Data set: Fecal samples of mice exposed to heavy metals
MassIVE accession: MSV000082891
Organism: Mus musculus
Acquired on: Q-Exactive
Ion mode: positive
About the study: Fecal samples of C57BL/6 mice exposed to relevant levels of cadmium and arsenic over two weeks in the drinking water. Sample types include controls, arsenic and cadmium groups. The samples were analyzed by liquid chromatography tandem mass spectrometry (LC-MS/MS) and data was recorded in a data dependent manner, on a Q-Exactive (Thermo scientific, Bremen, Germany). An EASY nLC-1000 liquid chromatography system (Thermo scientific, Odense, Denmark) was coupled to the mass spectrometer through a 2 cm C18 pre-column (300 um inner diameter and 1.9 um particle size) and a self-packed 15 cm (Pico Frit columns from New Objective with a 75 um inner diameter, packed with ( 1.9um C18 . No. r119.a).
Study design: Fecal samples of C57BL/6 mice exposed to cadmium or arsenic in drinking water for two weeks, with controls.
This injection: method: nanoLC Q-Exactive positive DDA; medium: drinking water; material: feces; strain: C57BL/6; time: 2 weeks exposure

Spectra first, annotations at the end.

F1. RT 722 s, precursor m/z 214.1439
69.0707 : 3
70.0659 : 41 C4H8N+
71.0863 : 5 C5H11+
81.0706 : 25 C6H9+
93.0705 : 5 C7H9+
95.0861 : 5 C7H11+
97.0655 : 4 C6H9O+
99.0446 : 4 C5H7O2+
99.0810 : 11 C6H11O+
107.0860 : 7 C8H11+
109.1017 : 9 C8H13+
111.0809 : 8 C7H11O+
112.0842 : 5
116.0710 : 100 C5H10NO2+
121.1016 : 5 C9H13+
123.0809 : 4 C8H11O+
123.1173 : 3
130.0866 : 4
133.1015 : 6 C10H13+
135.1172 : 3
149.1328 : 3
151.1121 : 12 C10H15O+
168.1384 : 7 C10H18NO+
169.1226 : 3
177.1642 : 7
178.1676 : 4
179.1070 : 2
214.1442 : 8 C11H20NO3+ (precursor)
F2. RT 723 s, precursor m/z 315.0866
81.0706 : 13 C6H9+
93.0706 : 10 C7H9+
95.0861 : 13
97.0655 : 12 C6H9O+
107.0861 : 11
109.1018 : 10
111.0809 : 9
113.0601 : 7 C6H9O2+
119.0861 : 7 C9H11+
120.0812 : 15
121.0653 : 12 C8H9O+
121.1017 : 14
123.0810 : 11
133.1017 : 7
135.1172 : 9
166.0866 : 10
179.0858 : 7 C14H11+
207.0811 : 36 C15H11O+
223.0760 : 52 C15H11O2+
225.0915 : 18 C15H13O2+
227.0702 : 14
251.0707 : 18 C16H11O3+
255.0657 : 100 C15H11O4+
261.1492 : 11
269.1544 : 8
279.1596 : 7
297.0764 : 57 C17H13O5+
315.0870 : 11 C17H15O6+ (precursor)
F3. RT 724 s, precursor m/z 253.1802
69.0707 : 25 C5H9+
81.0706 : 41 C6H9+
93.0705 : 25 C7H9+
95.0861 : 49 C7H11+
97.0654 : 24 C6H9O+
105.0704 : 26 C8H9+
107.0860 : 41 C8H11+
109.0654 : 25 C7H9O+
109.1017 : 38 C8H13+
119.0859 : 31 C9H11+
121.1015 : 43 C9H13+
123.0808 : 33 C8H11O+
123.1172 : 31 C9H15+
133.1015 : 36 C10H13+
135.0808 : 27
139.1121 : 44 C9H15O+
147.1171 : 90 C11H15+
149.1327 : 31 C11H17+
165.1277 : 100 C11H17O+
175.1123 : 36 C12H15O+
189.1279 : 34
189.1643 : 30
193.1228 : 45 C12H17O2+
207.1381 : 25 C13H19O2+
217.1232 : 34
217.1584 : 27
235.1330 : 41
235.1695 : 64 C15H23O2+
F4. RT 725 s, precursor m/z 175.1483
55.0552 : 2 C4H7+
67.0552 : 1
69.0708 : 11 C5H9+
81.0706 : 4 C6H9+
83.0863 : 3 C6H11+
91.0549 : 3 C7H7+
93.0705 : 2 C7H9+
95.0862 : 4 C7H11+
105.0704 : 9 C8H9+
107.0861 : 3 C8H11+
111.0809 : 1
119.0860 : 42 C9H11+
121.1016 : 2 C9H13+
130.0655 : 7
131.0859 : 1
133.1015 : 40 C10H13+
145.1015 : 1
147.1172 : 7 C11H15+
160.1251 : 1
173.1331 : 1
175.1485 : 100 C13H19+ (precursor)
F5. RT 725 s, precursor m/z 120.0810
53.0395 : 1
65.0394 : 2 C5H5+
74.0608 : 1
77.0394 : 1 C6H5+
79.0551 : 3 C6H7+
84.9605 : 2
88.0048 : 2
91.0550 : 7 C7H7+
92.0502 : 2 C6H6N+
92.0583 : 5
93.0705 : 17 C7H9+
95.0498 : 3
97.0091 : 1
103.0549 : 29 C8H7+
105.0454 : 2
105.0704 : 3
120.0813 : 100 C8H10N+ (precursor)

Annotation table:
F1 (214.1439): Ion C11H20NO3+, likely [M+H]+ of C11H19NO3; structure open. Likely class: Carboxylic acids and derivatives.
Candidates for C11H19NO3 [M+H]+, with the chance of each: 0.11 1-(4-methylpentanoyl)pyrrolidine-2-carboxylic acid, CC(C)CCC(=O)N1CCCC1C(=O)O (in silico); 0.08 1-hexanoylpyrrolidine-2-carboxylic acid, CCCCCC(=O)N1CCCC1C(=O)O; 0.81 other
F2 (315.0866): The ion is best explained as C17H15O6+.
F3 (253.1802): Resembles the [M+H]+ spectrum of b-Caryophyllene oxide (C=C1CCC2OC2(C)CCC2C1CC2(C)C, m/z 221.1900); the precursor differs by +O2. (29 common, 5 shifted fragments) That gives C15H24O3 ([M+H]+). Treat the relationship as a lead only.
F4 (175.1483): Ion formula C13H19+; adduct and structure open.
Candidates for C13H20O [M+H-H2O]+, with the chance of each: 0.12 2,5,5-trimethyl-1,3,6,7-tetrahydronaphthalen-2-ol, CC1(O)CC=C2C(=CCCC2(C)C)C1; 0.03 CC1=CC2=CC(O)CC(C)(C)C2CC1 (in silico); 0.85 other
F5 (120.0810): Ion formula C8H10N+; adduct and structure open.
